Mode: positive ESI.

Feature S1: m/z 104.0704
87.044:100[C4H7O2+ (loss of NH3)] 60.081:39[C3H10N+ (loss of CO2)] 86.060:23[C4H8NO+ (loss of H2O)] 69.034:23[C4H5O+ (loss of H2O + NH3)] 58.065:8 104.071:5[C4H10NO2+ (precursor)]
-> Neutral formula C4H9NO2 ([M+H]+); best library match gamma-Aminobutyric acid, SMILES NCCCC(=O)O. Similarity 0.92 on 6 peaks. RT = 0.3 min

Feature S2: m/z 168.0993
109.026:100[C4H6NaO2+ (loss of C3H9N)] 95.060:30 112.087:8 168.101:8[C7H15NNaO2+ (precursor)] 109.076:6 150.102:5 84.960:4
-> Composition C7H15NNaO2+; not identified further. Confidence 0.99. RT = 0.3 min.
Chance of each structure: Deoxycarnitine, C[N+](C)(C)CCCC(=O)O as [M+Na]+, p=0.47; 4-(propan-2-ylamino)butanoic acid, CC(C)NCCCC(=O)O as [M+Na]+, p=0.08; something else, p=0.45

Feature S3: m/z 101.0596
55.055:100[C4H7+ (loss of CH2O2)] 56.050:55 101.060:33[C5H9O2+ (precursor)] 59.050:31[C3H7O+ (loss of C2H2O)] 83.049:17[C5H7O+ (loss of H2O)] 72.081:8 56.965:7
-> Likely formula C5H8O2 ([M+H]+, ion C5H9O2+). Confidence 0.98. RT = 0.3 min.
Chance of each structure for C5H8O2 [M+H]+: 5-valerolactone, O=C1CCCCO1, p=0.25; 4-pentenoic acid, C=CCCC(=O)O, p=0.05; Gamma-Valerolactone, CC1CCC(=O)O1, p=0.05; Glutaraldehyde, O=CCCCC=O, p=0.03; something else, p=0.62

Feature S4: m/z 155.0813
137.071:100[C7H9N2O+ (loss of H2O)] 95.060:90[C5H7N2+ (loss of C2H4O2)] 155.081:27[C7H11N2O2+ (precursor)] 110.071:17 112.087:12 136.087:8 109.076:7[C6H9N2+ (loss of CH2O2)] 96.063:5 131.019:5 138.075:4
-> Likely formula C7H10N2O2 ([M+H]+, ion C7H11N2O2+). Confidence 0.98. RT = 0.3 min.
Chance of each structure for C7H10N2O2 [M+H]+: 3-(1-methylimidazol-4-yl)propanoic acid, Cn1cnc(CCC(=O)O)c1, p=0.10; something else, p=0.90

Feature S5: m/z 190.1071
84.081:100[C5H10N+] 163.028:76 126.091:53[C7H12NO+ (loss of CH2O2 + H2O)] 130.086:50[C6H12NO2+ (loss of C2H4O2)] 72.081:39[C4H10N+] 129.102:34 119.002:30 144.102:24[C7H14NO2+ (loss of CH2O2)] 56.965:24 118.086:23[C5H12NO2+ (loss of C3H4O2)] 131.019:21 190.107:17[C8H16NO4+ (precursor)] 60.081:17[C3H10N+] 181.038:14 172.096:14[C8H14NO3+ (loss of H2O)] 137.012:14 105.963:13 100.991:12
-> Composition C8H16NO4+; not identified further. Class: Carboxylic acids and derivatives. Confidence 1.00. RT = 0.3 min

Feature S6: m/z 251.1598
72.081:100[C4H10N+] 251.160:50[C10H23N2O5+ (precursor)] 232.118:44 198.112:36[C10H16NO3+ (loss of 2 H2O + NH3)] 216.123:34[C10H18NO4+ (loss of H2O + NH3)] 215.139:20[C10H19N2O3+ (loss of 2 H2O)] 233.121:16 233.149:15[C10H21N2O4+ (loss of H2O)] 214.107:14 84.081:10[C5H10N+] 196.097:9 234.133:9[C10H20NO5+ (loss of NH3)] 70.065:7[C4H8N+] 186.112:6[C9H16NO3+ (loss of CH7NO2)] 89.107:5[C4H13N2+]
-> Likely formula C10H22N2O5 ([M+H]+, ion C10H23N2O5+). Confidence 0.96. RT = 0.3 min

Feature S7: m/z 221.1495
72.081:100[C4H10N+] 186.112:27[C9H16NO3+ (loss of H2O + NH3)] 221.150:21[C9H21N2O4+ (precursor)] 199.020:17 189.035:16 168.102:16[C9H14NO2+ (loss of 2 H2O + NH3)] 204.123:15[C9H18NO4+ (loss of NH3)] 185.128:9[C9H17N2O2+ (loss of 2 H2O)] 70.065:9[C4H8N+] 171.025:7 203.139:7[C9H19N2O3+ (loss of H2O)] 217.031:6 193.003:6 144.102:5[C7H14NO2+ (loss of C2H7NO2)] 84.081:5[C5H10N+] 74.060:4[C3H8NO+] 84.960:4
-> Likely formula C9H20N2O4 ([M+H]+, ion C9H21N2O4+). Confidence 0.98. RT = 0.3 min.
Chance of each structure for C9H20N2O4 [M+H]+: NCCCCNCC(=O)C(O)C(O)CO (in silico), p=0.12; something else, p=0.88

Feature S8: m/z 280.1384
262.128:100[C11H20NO6+ (loss of H2O)] 244.118:32[C11H18NO5+ (loss of 2 H2O)] 216.123:26[C10H18NO4+ (loss of CH2O2 + H2O)] 130.086:24[C6H12NO2+] 196.097:21[C10H14NO3+ (loss of CH8O4)] 280.138:13[C11H22NO7+ (precursor)] 118.086:12[C5H12NO2+] 72.081:12 84.081:11[C5H10N+] 263.131:7 112.076:7[C6H10NO+] 234.134:6 150.091:6 101.060:5 100.076:5[C5H10NO+] 198.112:5[C10H16NO3+ (loss of CH6O4)] 102.091:5 97.028:4[C5H5O2+]
-> Level 3: related to the [M+H]+ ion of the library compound, CC(CO)NC(C=O)C(O)C(O)C(O)CO, with +C2H2O (+42.0106 Da). 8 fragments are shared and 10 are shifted. Likely C11H21NO7, observed as [M+H]+. The link is tentative. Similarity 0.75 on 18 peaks. RT = 0.3 min

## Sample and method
Organism or sample type: Homo sapiens
MS platform: Q Exactive
Study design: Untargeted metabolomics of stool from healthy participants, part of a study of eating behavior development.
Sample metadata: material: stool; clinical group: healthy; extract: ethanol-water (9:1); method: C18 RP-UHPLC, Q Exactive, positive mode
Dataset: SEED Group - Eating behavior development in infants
